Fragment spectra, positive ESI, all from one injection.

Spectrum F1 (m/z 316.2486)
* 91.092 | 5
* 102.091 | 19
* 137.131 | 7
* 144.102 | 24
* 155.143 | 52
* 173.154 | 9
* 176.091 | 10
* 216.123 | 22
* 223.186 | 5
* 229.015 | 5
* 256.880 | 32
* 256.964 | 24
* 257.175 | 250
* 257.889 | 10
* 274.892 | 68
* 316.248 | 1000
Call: Ion formula C17H34NO4+; adduct and structure open. Estimated probability 0.99. Retention time: 216 s.
Peak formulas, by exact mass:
102.091 C5H12NO+
144.102 C7H14NO2+
155.143 C10H19O+
176.091 C7H14NO4+
216.123 C10H18NO4+
257.175 C14H25O4+
316.248 precursor

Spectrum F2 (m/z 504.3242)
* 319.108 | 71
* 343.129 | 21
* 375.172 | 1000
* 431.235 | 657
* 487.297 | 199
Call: Ion formula probably C29H47NO4P+. Estimated probability 0.59. Retention time: 335 s.
Peak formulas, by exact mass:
319.108 C17H20O4P+
375.172 C21H28O4P+
431.235 C25H36O4P+
487.297 C29H44O4P+

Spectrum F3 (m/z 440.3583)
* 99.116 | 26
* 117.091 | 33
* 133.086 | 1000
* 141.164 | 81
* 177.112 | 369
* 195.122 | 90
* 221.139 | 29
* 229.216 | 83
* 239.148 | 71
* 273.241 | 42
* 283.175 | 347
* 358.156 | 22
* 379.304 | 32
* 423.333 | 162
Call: Ion C22H50NO7+, likely [M+NH4]+ of C22H46O7; structure open. Class: Organooxygen compounds. Estimated probability 1.00. Retention time: 346 s.
Structure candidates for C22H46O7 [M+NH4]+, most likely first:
CCCCCCCCCCOCCOCCOCCOCCOCCOCCO (0.48)
CC(C)CCCCCCCOCCOCCOCCOCCOCCOCCO (0.05)
something else (0.47)
Peak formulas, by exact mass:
133.086 C6H13O3+
141.164 C10H21+
177.112 C8H17O4+
195.122 C8H19O5+
229.216 C14H29O2+
239.148 C10H23O6+
283.175 C12H27O7+
423.333 C22H47O7+

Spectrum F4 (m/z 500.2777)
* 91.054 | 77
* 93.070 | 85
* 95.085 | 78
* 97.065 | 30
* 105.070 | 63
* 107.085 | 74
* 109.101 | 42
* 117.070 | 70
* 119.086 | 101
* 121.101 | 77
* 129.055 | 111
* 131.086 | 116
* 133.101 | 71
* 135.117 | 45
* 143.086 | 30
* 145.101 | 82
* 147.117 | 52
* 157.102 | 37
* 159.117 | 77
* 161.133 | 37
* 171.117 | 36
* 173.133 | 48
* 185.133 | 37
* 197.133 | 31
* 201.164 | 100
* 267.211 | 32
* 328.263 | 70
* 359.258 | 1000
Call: Fragments are those of a lysophosphatidylethanolamine. Mass fits LPE 20:5, C25H42NO7P, as [M+H]+. Double-bond position and branching are not determined. Retention time: 359 s.
Peak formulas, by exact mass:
91.054 C7H7+
93.070 C7H9+
95.085 C7H11+
105.070 C8H9+
107.085 C8H11+
109.101 C8H13+
117.070 C9H9+
119.086 C9H11+
121.101 C9H13+
129.055 C6H9O3+
131.086 C10H11+
133.101 C10H13+
135.117 C10H15+
145.101 C11H13+
147.117 C11H15+
159.117 C12H15+
173.133 C13H17+
201.164 C15H21+
328.263 C22H34NO+
359.258 C23H35O3+

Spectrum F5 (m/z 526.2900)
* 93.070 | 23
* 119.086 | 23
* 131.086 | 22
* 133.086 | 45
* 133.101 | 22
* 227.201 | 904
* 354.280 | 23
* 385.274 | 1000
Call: lysophosphatidylethanolamine; LPE 22:6; C27H44NO7P; [M+H]+. Retention time: 388 s.
Peak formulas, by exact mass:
227.201 C14H27O2+
385.274 C25H37O3+

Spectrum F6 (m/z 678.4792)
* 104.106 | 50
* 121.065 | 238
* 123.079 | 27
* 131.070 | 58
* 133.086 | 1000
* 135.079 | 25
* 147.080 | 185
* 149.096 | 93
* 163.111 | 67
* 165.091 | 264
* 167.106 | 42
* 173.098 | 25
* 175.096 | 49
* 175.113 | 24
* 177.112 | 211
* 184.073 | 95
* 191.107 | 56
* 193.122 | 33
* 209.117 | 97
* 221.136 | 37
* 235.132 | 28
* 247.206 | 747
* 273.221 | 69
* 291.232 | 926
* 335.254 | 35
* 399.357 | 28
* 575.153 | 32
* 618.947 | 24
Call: Ion formula C35H68NO11+; adduct and structure open. Estimated probability 0.99. Retention time: 389 s.
Peak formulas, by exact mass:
121.065 C8H9O+
131.070 C6H11O3+
133.086 C6H13O3+
147.080 C10H11O+
149.096 C10H13O+
163.111 C11H15O+
165.091 C10H13O2+
167.106 C10H15O2+
175.096 C8H15O4+
177.112 C8H17O4+
191.107 C12H15O2+
209.117 C12H17O3+
247.206 C17H27O+
273.221 C19H29O+
291.232 C19H31O2+

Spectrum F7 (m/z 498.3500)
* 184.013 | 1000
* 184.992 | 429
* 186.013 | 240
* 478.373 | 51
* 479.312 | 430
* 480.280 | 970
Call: Unknown. Retention time: 438 s.

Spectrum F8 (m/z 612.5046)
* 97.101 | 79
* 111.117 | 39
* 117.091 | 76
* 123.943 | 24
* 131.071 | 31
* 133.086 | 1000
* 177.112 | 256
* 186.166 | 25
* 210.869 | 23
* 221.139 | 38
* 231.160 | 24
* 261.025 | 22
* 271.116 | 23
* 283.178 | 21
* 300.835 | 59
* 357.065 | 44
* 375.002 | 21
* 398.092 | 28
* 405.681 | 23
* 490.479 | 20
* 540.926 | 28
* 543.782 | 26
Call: Ion C32H70NO9+, likely [M+NH4]+ of C32H66O9; structure open. Estimated probability 0.94. Retention time: 623 s.
Structure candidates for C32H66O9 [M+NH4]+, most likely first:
CCCCCCCCCCCCCCCCOCCOCCOCCOCCOCCOCCOCCOCCO (0.50)
something else (0.50)
Peak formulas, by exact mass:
97.101 C7H13+
117.091 C6H13O2+

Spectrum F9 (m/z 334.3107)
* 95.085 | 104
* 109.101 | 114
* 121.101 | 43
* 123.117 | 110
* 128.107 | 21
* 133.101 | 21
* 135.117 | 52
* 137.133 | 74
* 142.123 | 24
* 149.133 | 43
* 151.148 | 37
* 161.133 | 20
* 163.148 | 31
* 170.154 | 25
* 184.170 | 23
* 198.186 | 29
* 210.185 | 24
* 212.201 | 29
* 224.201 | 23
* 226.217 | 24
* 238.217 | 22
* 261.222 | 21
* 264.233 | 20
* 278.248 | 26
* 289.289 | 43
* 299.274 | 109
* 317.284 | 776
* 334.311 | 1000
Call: Ion formula C22H40NO+; adduct and structure open. Estimated probability 1.00. Retention time: 632 s.
Peak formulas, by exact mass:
95.085 C7H11+
109.101 C8H13+
121.101 C9H13+
123.117 C9H15+
135.117 C10H15+
137.133 C10H17+
149.133 C11H17+
151.148 C11H19+
289.289 C21H37+
299.274 C22H35+
317.284 C22H37O+
334.311 precursor

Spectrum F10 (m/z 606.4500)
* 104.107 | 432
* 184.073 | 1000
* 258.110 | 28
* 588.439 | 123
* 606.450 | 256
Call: Level 3: LPC 24:1 | C32H64NO7P | [M+H]+. Double-bond position and branching are not determined. Retention time: 805 s.
Peak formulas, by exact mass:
104.107 C5H14NO+
184.073 C5H15NO4P+
588.439 C32H63NO6P+
606.450 precursor

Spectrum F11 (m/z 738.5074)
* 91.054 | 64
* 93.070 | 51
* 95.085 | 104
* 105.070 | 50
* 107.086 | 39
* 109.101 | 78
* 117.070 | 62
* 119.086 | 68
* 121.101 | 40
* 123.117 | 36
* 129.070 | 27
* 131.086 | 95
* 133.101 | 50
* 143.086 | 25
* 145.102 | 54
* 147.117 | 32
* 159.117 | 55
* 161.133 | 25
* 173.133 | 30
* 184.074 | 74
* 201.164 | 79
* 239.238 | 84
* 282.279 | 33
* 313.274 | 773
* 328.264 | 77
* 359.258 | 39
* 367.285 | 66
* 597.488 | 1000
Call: Ion formula C41H73NO8P+; adduct and structure open. Estimated probability 1.00. Retention time: 1065 s.
Peak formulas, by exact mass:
91.054 C7H7+
93.070 C7H9+
95.085 C7H11+
105.070 C8H9+
109.101 C8H13+
117.070 C9H9+
119.086 C9H11+
121.101 C9H13+
131.086 C10H11+
133.101 C10H13+
145.102 C11H13+
159.117 C12H15+
184.074 C5H15NO4P+
201.164 C15H21+
239.238 C16H31O+
313.274 C19H37O3+
328.264 C22H34NO+
367.285 C22H39O4+
597.488 C39H65O4+

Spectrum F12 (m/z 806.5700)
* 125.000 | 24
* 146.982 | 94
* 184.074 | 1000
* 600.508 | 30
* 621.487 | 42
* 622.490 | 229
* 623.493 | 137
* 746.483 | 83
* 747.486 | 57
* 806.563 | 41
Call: Ion C46H81NO8P+, likely [M+H]+ of C46H80NO8P; structure open. Estimated probability 0.92. Retention time: 1119 s.
Peak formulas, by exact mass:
184.074 C5H15NO4P+
806.563 precursor

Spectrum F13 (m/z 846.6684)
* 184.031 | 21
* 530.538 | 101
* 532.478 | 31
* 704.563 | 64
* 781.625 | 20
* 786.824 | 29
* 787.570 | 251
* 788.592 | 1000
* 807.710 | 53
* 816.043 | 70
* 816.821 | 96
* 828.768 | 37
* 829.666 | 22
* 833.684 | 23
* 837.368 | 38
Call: No annotation. Retention time: 1336 s.

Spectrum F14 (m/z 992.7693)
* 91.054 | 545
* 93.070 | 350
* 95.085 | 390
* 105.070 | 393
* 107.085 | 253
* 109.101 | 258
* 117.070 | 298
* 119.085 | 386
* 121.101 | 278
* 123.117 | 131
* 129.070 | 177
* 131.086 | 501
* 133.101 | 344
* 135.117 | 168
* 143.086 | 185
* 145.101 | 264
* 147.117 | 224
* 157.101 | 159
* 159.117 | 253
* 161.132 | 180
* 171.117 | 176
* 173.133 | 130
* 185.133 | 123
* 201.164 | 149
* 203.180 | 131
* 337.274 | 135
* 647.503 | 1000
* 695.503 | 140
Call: Lipid: TG 62:14 (C65H98O6, [M+NH4]+). Retention time: 1556 s.
Peak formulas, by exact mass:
91.054 C7H7+
93.070 C7H9+
95.085 C7H11+
105.070 C8H9+
107.085 C8H11+
109.101 C8H13+
117.070 C9H9+
119.085 C9H11+
121.101 C9H13+
123.117 C9H15+
129.070 C10H9+
131.086 C10H11+
133.101 C10H13+
135.117 C10H15+
143.086 C11H11+
145.101 C11H13+
147.117 C11H15+
157.101 C12H13+
159.117 C12H15+
161.132 C12H17+
171.117 C13H15+
173.133 C13H17+
185.133 C14H17+
201.164 C15H21+
203.180 C15H23+
337.274 C21H37O3+
647.503 C43H67O4+
695.503 C47H67O4+

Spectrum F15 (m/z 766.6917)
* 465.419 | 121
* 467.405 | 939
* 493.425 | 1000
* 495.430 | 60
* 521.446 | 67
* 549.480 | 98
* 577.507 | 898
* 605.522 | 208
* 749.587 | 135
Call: Ion formula C47H92NO6+; adduct and structure open. Class: Glycerolipids. Estimated probability 0.97. Retention time: 1586 s.
Peak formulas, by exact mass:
493.425 C31H57O4+
577.507 C36H67NO4+•

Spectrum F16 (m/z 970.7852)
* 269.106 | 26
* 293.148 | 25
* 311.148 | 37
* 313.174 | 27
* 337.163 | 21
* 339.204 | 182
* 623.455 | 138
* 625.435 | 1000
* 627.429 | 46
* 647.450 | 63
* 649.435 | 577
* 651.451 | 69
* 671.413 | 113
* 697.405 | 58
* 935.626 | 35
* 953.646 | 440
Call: Ion formula C63H104NO6+; adduct and structure open. Estimated probability 0.95. Retention time: 1596 s.
Peak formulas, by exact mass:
339.204 C18H29NO5+•
623.455 C39H61NO5+•
625.435 C38H59NO6+•
649.435 C40H59NO6+•

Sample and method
Organism: Homo sapiens
MS platform: LTQ Velos ETD
Study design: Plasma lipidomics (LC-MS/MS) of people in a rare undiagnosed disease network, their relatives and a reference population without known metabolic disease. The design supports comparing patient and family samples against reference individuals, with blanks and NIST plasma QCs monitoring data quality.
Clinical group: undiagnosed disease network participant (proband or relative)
Method: LC-MS/MS lipidomics positive mode
Material: blood plasma
Data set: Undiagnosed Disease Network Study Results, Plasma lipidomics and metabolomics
